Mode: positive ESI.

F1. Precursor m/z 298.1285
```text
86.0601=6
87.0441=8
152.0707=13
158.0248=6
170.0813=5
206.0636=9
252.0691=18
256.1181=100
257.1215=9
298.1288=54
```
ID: Composition C14H20NO6+; not identified further. Retention time: 3.0 min.
Annotated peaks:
  86.0601 C4H8NO+
  87.0441 C4H7O2+
  152.0707 C8H10NO2+
  170.0813 C8H12NO3+
  256.1181 C12H18NO5+ loss of C2H2O
  298.1288 C14H20NO6+ precursor

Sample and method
Organism or sample type: Alternaria
MS platform: Q Exactive
Study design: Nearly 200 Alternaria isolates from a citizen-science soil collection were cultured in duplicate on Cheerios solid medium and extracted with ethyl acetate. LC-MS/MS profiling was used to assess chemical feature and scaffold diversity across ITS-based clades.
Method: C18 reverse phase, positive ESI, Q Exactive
Extract: ethyl acetate
Material: fungal culture extract
Time: 3 weeks
Project: Chemical and Genetic Fungal Diversity
Tags: LCMS, ALTERNARIA
